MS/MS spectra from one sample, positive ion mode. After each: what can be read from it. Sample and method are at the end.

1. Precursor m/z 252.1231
m/z 234.1126 = 1.00 (C13H16NO3+), 252.1235 = 0.34 (C13H18NO4+ (precursor))
Assignment: Ion C13H18NO4+, likely [M+H]+ of C13H17NO4; structure open. Estimated probability 0.95. Eluted at 128 s.

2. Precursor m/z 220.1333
m/z 88.0758 = 0.01 (C4H10NO+), 106.0231 = 0.01, 118.0863 = 0.01 (C5H12NO2+), 132.1020 = 0.01 (C6H14NO2+), 146.0963 = 0.01 (C10H12N+), 160.0754 = 0.01 (C10H10NO+), 160.1115 = 0.01 (C11H14N+), 162.0908 = 0.01 (C10H12NO+), 170.0812 = 0.01, 174.0913 = 0.01 (C11H12NO+), 174.1279 = 0.02 (C12H16N+), 176.1071 = 0.01 (C11H14NO+), 188.1069 = 0.01 (C12H14NO+), 192.1010 = 0.01, 192.1385 = 0.01 (C12H18NO+), 202.0860 = 0.01, 202.1227 = 0.02 (C13H16NO+), 220.1333 = 1.00 (C13H18NO2+ (precursor))
Assignment: Ion formula C13H18NO2+; adduct and structure open. Estimated probability 1.00. Eluted at 130 s.

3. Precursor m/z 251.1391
m/z 83.0493 = 0.01 (C5H7O+), 91.0543 = 0.01 (C7H7+), 93.0701 = 0.01 (C7H9+), 95.0494 = 0.01 (C6H7O+), 107.0855 = 0.01 (C8H11+), 123.0442 = 0.01 (C7H7O2+), 123.0809 = 0.01 (C8H11O+), 124.0758 = 0.01 (C7H10NO+), 131.0862 = 0.01 (C10H11+), 147.0802 = 0.01 (C10H11O+), 151.0862 = 0.03 (C8H11N2O+), 159.0808 = 0.01 (C11H11O+), 159.1169 = 0.02 (C12H15+), 161.1081 = 0.01 (C10H13N2+), 163.0750 = 0.01 (C10H11O2+), 177.0898 = 0.01, 188.1070 = 0.02 (C12H14NO+), 189.1386 = 0.07 (C12H17N2+), 190.0866 = 0.01 (C11H12NO2+), 190.1228 = 0.01 (C12H16NO+), 201.1017 = 0.03 (C12H13N2O+), 205.0975 = 0.02 (C11H13N2O2+), 205.1358 = 0.03, 206.0816 = 0.01 (C11H12NO3+), 207.1156 = 0.01, 215.0822 = 0.02, 215.1185 = 0.02 (C13H15N2O+), 219.1129 = 0.06 (C12H15N2O2+), 223.1085 = 0.01 (C11H15N2O3+), 223.1451 = 0.03 (C12H19N2O2+), 233.0434 = 0.01, 233.0931 = 0.12, 233.1290 = 0.17 (C13H17N2O2+), 234.0767 = 0.01, 234.1120 = 0.01 (C13H16NO3+), 251.1400 = 1.00 (C13H19N2O3+ (precursor))
Assignment: Ion formula C13H19N2O3+; adduct and structure open. Estimated probability 0.95. Eluted at 132 s.

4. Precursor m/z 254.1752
m/z 87.0443 = 0.01 (C4H7O2+), 91.0540 = 0.01 (C7H7+), 107.0858 = 0.01 (C8H11+), 108.0810 = 0.01 (C7H10N+), 111.0440 = 0.02 (C6H7O2+), 112.0867 = 0.02, 119.0857 = 0.01 (C9H11+), 123.1044 = 0.01, 126.0912 = 0.03 (C7H12NO+), 127.0393 = 0.01 (C6H7O3+), 136.1121 = 0.01 (C9H14N+), 150.1281 = 0.01 (C10H16N+), 151.1363 = 0.01, 155.0341 = 0.01, 164.0710 = 0.01, 164.1069 = 0.01 (C10H14NO+), 168.1384 = 0.12 (C10H18NO+), 180.1386 = 0.02 (C11H18NO+), 187.0967 = 0.01, 190.0863 = 0.01, 190.1229 = 0.01 (C12H16NO+), 191.1069 = 0.01 (C12H15O2+), 192.1752 = 0.01 (C13H22N+), 194.0817 = 0.01, 195.1129 = 0.01, 208.0974 = 0.01, 208.1337 = 0.02 (C12H18NO2+), 208.1694 = 0.01 (C13H22NO+), 218.0819 = 0.01, 231.0544 = 0.01, 236.0553 = 0.01, 236.0925 = 0.04, 236.1276 = 0.02, 236.1646 = 0.11 (C14H22NO2+), 237.1247 = 0.01, 254.1754 = 1.00 (C14H24NO3+ (precursor))
Assignment: Tentative composition C14H24NO3+. Estimated probability 0.89. Eluted at 133 s.

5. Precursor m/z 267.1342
m/z 93.0700 = 0.03 (C7H9+), 107.0854 = 0.02 (C8H11+), 179.0819 = 0.03 (C9H11N2O2+), 189.1033 = 0.08 (C11H13N2O+), 203.1190 = 0.07, 221.1300 = 0.06, 222.1129 = 0.03 (C12H16NO3+), 231.1137 = 0.08 (C13H15N2O2+), 232.0981 = 0.02, 235.1093 = 0.03, 249.0871 = 0.05, 249.1239 = 0.57 (C13H17N2O3+), 250.1079 = 0.03 (C13H16NO4+), 267.1346 = 1.00 (C13H19N2O4+ (precursor))
Assignment: Ion formula C13H19N2O4+; adduct and structure open. Estimated probability 0.95. Eluted at 136 s.

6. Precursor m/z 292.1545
m/z 89.0599 = 0.04, 94.0651 = 0.03 (C6H8N+), 95.0492 = 0.02 (C6H7O+), 96.0810 = 0.02 (C6H10N+), 97.0650 = 0.03 (C6H9O+), 98.0602 = 0.02 (C5H8NO+), 122.0602 = 0.08 (C7H8NO+), 123.0444 = 0.02 (C7H7O2+), 124.0395 = 0.07 (C6H6NO2+), 124.0759 = 0.05 (C7H10NO+), 126.0550 = 0.06 (C6H8NO2+), 138.0551 = 0.04 (C7H8NO2+), 138.0917 = 0.02 (C8H12NO+), 140.0704 = 0.04 (C7H10NO2+), 142.0503 = 0.02 (C6H8NO3+), 148.0760 = 0.02 (C9H10NO+), 150.0552 = 0.04 (C8H8NO2+), 154.0868 = 0.06 (C8H12NO2+), 155.0702 = 0.05 (C8H11O3+), 162.0914 = 0.04 (C10H12NO+), 166.0506 = 0.03 (C8H8NO3+), 168.0659 = 0.05 (C8H10NO3+), 176.1434 = 0.05 (C12H18N+), 180.1021 = 0.03 (C10H14NO2+), 182.0816 = 0.08 (C9H12NO3+), 186.0764 = 0.03 (C8H12NO4+), 192.0659 = 0.07 (C10H10NO3+), 196.0975 = 0.03 (C10H14NO3+), 200.0914 = 0.02 (C9H14NO4+), 204.1230 = 0.03 (C9H18NO4+), 214.0878 = 0.04, 242.1030 = 0.02, 250.1286 = 0.02, 274.1030 = 0.07, 274.1446 = 0.05 (C16H20NO3+), 292.1555 = 1.00 (C16H22NO4+ (precursor))
Assignment: Ion formula C16H22NO4+; adduct and structure open. Estimated probability 0.99. Eluted at 138 s.

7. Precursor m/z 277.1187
m/z 83.0493 = 0.02 (C5H7O+), 84.9598 = 0.02, 95.0493 = 0.02 (C6H7O+), 105.0703 = 0.02 (C8H9+), 135.0802 = 0.02 (C9H11O+), 152.0712 = 0.03 (C8H10NO2+), 203.1185 = 0.02 (C12H15N2O+), 212.9467 = 0.05, 217.0994 = 0.02, 230.9578 = 0.04, 231.0768 = 0.03 (C12H11N2O3+), 231.1136 = 0.44 (C13H15N2O2+), 232.0977 = 0.03 (C13H14NO3+), 232.1332 = 0.04, 233.1290 = 0.04 (C13H17N2O2+), 234.0884 = 0.03, 235.1702 = 0.02, 259.0753 = 0.02, 259.1085 = 0.48 (C14H15N2O3+), 259.1440 = 0.06, 260.0919 = 0.03 (C14H14NO4+), 260.1304 = 0.02, 277.1193 = 1.00 (C14H17N2O4+ (precursor))
Assignment: Tentative composition C14H17N2O4+. Estimated probability 0.72. Eluted at 138 s.

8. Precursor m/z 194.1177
m/z 124.0507 = 0.12, 135.0441 = 0.10 (C8H7O2+), 136.0759 = 0.05 (C8H10NO+), 137.0837 = 0.03, 148.1121 = 0.13 (C10H14N+), 162.0917 = 0.02 (C10H12NO+), 166.0861 = 0.03 (C9H12NO2+), 176.0725 = 0.03, 176.1071 = 0.49 (C11H14NO+), 194.1174 = 1.00 (C11H16NO2+ (precursor))
Assignment: Ion C11H16NO2+, likely [M+H]+ of C11H15NO2; structure open. Estimated probability 0.91. Eluted at 139 s.

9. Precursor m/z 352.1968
m/z 83.0493 = 0.10 (C5H7O+), 85.0286 = 0.32 (C4H5O2+), 88.0758 = 0.09 (C4H10NO+), 97.0649 = 0.18 (C6H9O+), 98.0602 = 0.07 (C5H8NO+), 101.0597 = 0.06 (C5H9O2+), 111.0441 = 0.08 (C6H7O2+), 112.0759 = 0.11 (C6H10NO+), 113.0598 = 0.06 (C6H9O2+), 125.0597 = 0.10 (C7H9O2+), 130.0867 = 0.05 (C6H12NO2+), 143.0705 = 0.27 (C7H11O3+), 160.0972 = 0.09 (C7H14NO3+), 174.1127 = 1.00 (C8H16NO3+), 192.1232 = 0.07 (C8H18NO4+), 334.1322 = 0.06, 334.1880 = 0.15
Assignment: Tentative composition C15H30NO8+. Estimated probability 0.90. Eluted at 141 s.

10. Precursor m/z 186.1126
m/z 85.0650 = 0.13 (C5H9O+), 93.0699 = 0.08 (C7H9+), 111.0805 = 0.66 (C7H11O+), 113.0597 = 0.09 (C6H9O2+), 126.0550 = 0.09 (C6H8NO2+), 126.0914 = 0.13 (C7H12NO+), 137.0598 = 0.21 (C8H9O2+), 144.0654 = 0.05 (C6H10NO3+), 155.0704 = 0.16 (C8H11O3+), 168.1021 = 1.00 (C9H14NO2+), 186.1127 = 0.94 (C9H16NO3+ (precursor))
Assignment: Ion formula C9H16NO3+; adduct and structure open. Estimated probability 1.00. Eluted at 143 s.

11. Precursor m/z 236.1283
m/z 159.1045 = 0.04, 172.1121 = 0.18 (C12H14N+), 174.1279 = 0.08 (C12H16N+), 176.1071 = 0.07 (C11H14NO+), 190.1223 = 0.08 (C12H16NO+), 200.1071 = 0.50 (C13H14NO+), 218.0821 = 0.05, 218.1178 = 0.67 (C13H16NO2+), 218.1541 = 0.03, 236.1286 = 1.00 (C13H18NO3+ (precursor))
Assignment: Ion C13H18NO3+, likely [M+H]+ of C13H17NO3; structure open. Estimated probability 0.92. Eluted at 144 s.
Candidates for C13H17NO3 [M+H]+, with the chance of each: 0.08 Virosine B, O=C1C=C2CC3C(O)CC2(O1)C1CCCCN31; 0.04 O=C1C=C2CC(O)C3CC2(O1)C1CCCCN31; 0.88 not listed

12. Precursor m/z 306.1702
m/z 83.0495 = 0.01 (C5H7O+), 84.0443 = 0.01 (C4H6NO+), 84.0809 = 0.01 (C5H10N+), 93.0699 = 0.01 (C7H9+), 96.0809 = 0.04 (C6H10N+), 110.0604 = 0.01 (C6H8NO+), 119.0860 = 0.01 (C9H11+), 137.0604 = 0.01 (C8H9O2+), 138.0553 = 0.01 (C7H8NO2+), 140.0702 = 0.01 (C7H10NO2+), 152.0705 = 0.01 (C8H10NO2+), 174.0924 = 0.01 (C11H12NO+), 179.0703 = 0.01 (C10H11O3+), 191.0701 = 0.01 (C11H11O3+), 200.1062 = 0.01 (C13H14NO+), 206.1182 = 0.01 (C12H16NO2+), 225.0757 = 0.01, 228.1375 = 0.01 (C15H18NO+), 243.0858 = 0.01, 246.1503 = 0.01, 253.1082 = 0.01, 256.1349 = 0.01, 260.1655 = 0.01 (C16H22NO2+), 261.1612 = 0.01, 270.1486 = 0.01 (C17H20NO2+), 271.0817 = 0.01, 274.1450 = 0.04, 278.1032 = 0.01, 278.1388 = 0.01 (C15H20NO4+), 288.0580 = 0.01, 288.0910 = 0.02, 288.1270 = 0.03, 288.1614 = 0.02, 289.1189 = 0.02, 289.1533 = 0.01, 306.1709 = 1.00 (C17H24NO4+ (precursor))
Assignment: Ion formula C17H24NO4+; adduct and structure open. Estimated probability 0.97. Eluted at 145 s.

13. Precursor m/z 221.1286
m/z 146.0840 = 0.07 (C9H10N2+•), 163.0866 = 0.02 (C9H11N2O+), 164.0942 = 0.02, 175.1233 = 0.20 (C11H15N2+), 176.1069 = 0.02 (C11H14NO+), 177.1026 = 0.02 (C10H13N2O+), 188.0939 = 0.02, 193.0609 = 0.02, 193.1340 = 0.05 (C11H17N2O+), 203.1181 = 0.41 (C12H15N2O+), 221.1288 = 1.00 (C12H17N2O2+ (precursor))
Assignment: Ion C12H17N2O2+, likely [M+H]+ of C12H16N2O2; structure open. Estimated probability 0.75. Eluted at 145 s.

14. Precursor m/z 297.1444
m/z 81.0702 = 0.03 (C6H9+), 95.0493 = 0.03 (C6H7O+), 109.0650 = 0.02 (C7H9O+), 119.0856 = 0.03 (C9H11+), 121.0650 = 0.02 (C8H9O+), 124.0756 = 0.05 (C7H10NO+), 125.0714 = 0.02 (C6H9N2O+), 135.0807 = 0.02 (C9H11O+), 138.0921 = 0.02 (C8H12NO+), 147.0806 = 0.03 (C10H11O+), 150.0916 = 0.02 (C9H12NO+), 161.0960 = 0.03 (C11H13O+), 163.0750 = 0.02 (C10H11O2+), 173.0967 = 0.03 (C12H13O+), 187.0753 = 0.02 (C12H11O2+), 191.0695 = 0.02 (C11H11O3+), 205.0860 = 0.03 (C12H13O3+), 207.1138 = 0.02 (C11H15N2O2+), 208.0974 = 0.03 (C11H14NO3+), 215.1213 = 0.02, 232.9292 = 0.03, 233.1299 = 0.03, 234.1135 = 0.03 (C13H16NO3+), 235.1091 = 0.04, 235.1458 = 0.02, 237.1245 = 0.04, 250.9397 = 0.02, 251.1054 = 0.02, 251.1395 = 0.04 (C13H19N2O3+), 261.1239 = 0.22 (C14H17N2O3+), 262.1080 = 0.03 (C14H16NO4+), 279.0984 = 0.08, 279.1343 = 0.26 (C14H19N2O4+), 280.0822 = 0.02, 280.1202 = 0.05, 297.1450 = 1.00 (C14H21N2O5+ (precursor))
Assignment: Ion formula C14H21N2O5+; adduct and structure open. Estimated probability 0.97. Eluted at 146 s.

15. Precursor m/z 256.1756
m/z 89.0598 = 1.00 (C4H9O2+), 133.0860 = 0.68 (C6H13O3+), 151.0967 = 0.06 (C6H15O4+), 177.1123 = 0.10 (C8H17O4+), 182.1177 = 0.08, 195.1230 = 0.05 (C8H19O5+), 239.1492 = 0.72 (C10H23O6+)
Assignment: Best structure, with high confidence: pentaethylene glycol, OCCOCCOCCOCCOCCO (C10H22O6, [M+NH4]+). Likely class: Organooxygen compounds. Estimated probability 0.91. Eluted at 149 s.
Candidates for C10H22O6 [M+NH4]+, with the chance of each: 0.91 pentaethylene glycol, OCCOCCOCCOCCOCCO; 0.09 not listed

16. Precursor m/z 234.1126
m/z 87.0443 = 0.05 (C4H7O2+), 173.0836 = 0.11 (C11H11NO+•), 188.1071 = 0.23 (C12H14NO+), 190.1220 = 0.05 (C12H16NO+), 216.1022 = 0.79 (C13H14NO2+), 216.1382 = 0.04, 234.1126 = 1.00 (C13H16NO3+ (precursor))
Assignment: Ion C13H16NO3+, likely [M+H]+ of C13H15NO3; structure open. Estimated probability 0.75. Eluted at 150 s.

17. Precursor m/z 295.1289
m/z 83.0493 = 0.02 (C5H7O+), 95.0491 = 0.03 (C6H7O+), 105.0699 = 0.03 (C8H9+), 110.0604 = 0.03 (C6H8NO+), 119.0856 = 0.03 (C9H11+), 124.0758 = 0.04 (C7H10NO+), 136.0758 = 0.02 (C8H10NO+), 138.0914 = 0.03 (C8H12NO+), 143.0858 = 0.03 (C11H11+), 161.0963 = 0.04 (C11H13O+), 163.0757 = 0.03 (C10H11O2+), 164.1069 = 0.02 (C10H14NO+), 175.0755 = 0.03 (C11H11O2+), 188.1087 = 0.03, 189.0914 = 0.04 (C12H13O2+), 190.0861 = 0.02 (C11H12NO2+), 202.0697 = 0.03, 206.1185 = 0.03 (C12H16NO2+), 217.0988 = 0.03, 219.0570 = 0.03, 231.1139 = 0.34 (C13H15N2O2+), 232.0976 = 0.04 (C13H14NO3+), 233.0927 = 0.04 (C12H13N2O3+), 233.1288 = 0.05 (C13H17N2O2+), 234.1134 = 0.04 (C13H16NO3+), 235.0594 = 0.04 (C12H11O5+), 235.1084 = 0.04 (C12H15N2O3+), 249.1246 = 0.13, 251.1390 = 0.02 (C13H19N2O3+), 259.1115 = 0.06, 263.1023 = 0.04 (C13H15N2O4+), 277.0755 = 0.06, 277.1186 = 0.58 (C14H17N2O4+), 277.1540 = 0.07, 278.1027 = 0.06 (C14H16NO5+), 295.1290 = 1.00 (C14H19N2O5+ (precursor))
Assignment: Ion formula C14H19N2O5+; adduct and structure open. Estimated probability 1.00. Eluted at 151 s.

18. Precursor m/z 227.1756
m/z 79.0545 = 0.02 (C6H7+), 93.0699 = 0.01 (C7H9+), 95.0491 = 0.01 (C6H7O+), 96.0808 = 0.19 (C6H10N+), 97.0647 = 0.01 (C6H9O+), 107.0855 = 0.01 (C8H11+), 109.0650 = 0.01 (C7H9O+), 111.0439 = 0.01 (C6H7O2+), 113.1075 = 0.03 (C6H13N2+), 114.0915 = 0.12 (C6H12NO+), 115.0752 = 0.01 (C6H11O2+), 121.0648 = 0.01 (C8H9O+), 124.0761 = 0.01 (C7H10NO+), 127.0157 = 0.01, 135.0804 = 0.01 (C9H11O+), 139.0752 = 0.01 (C8H11O2+), 163.0750 = 0.02, 167.0704 = 0.01, 181.0857 = 0.01, 209.0807 = 0.01, 209.1651 = 0.23 (C12H21N2O+), 227.1757 = 1.00 (C12H23N2O2+ (precursor))
Assignment: Ion formula C12H23N2O2+; adduct and structure open. Estimated probability 1.00. Eluted at 151 s.

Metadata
Source given for the study: environmental samples
MS platform: Q Exactive
Run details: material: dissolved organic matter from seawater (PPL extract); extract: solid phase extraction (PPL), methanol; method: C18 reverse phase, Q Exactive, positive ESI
Dataset: Lab ETNP 2017 and 2018
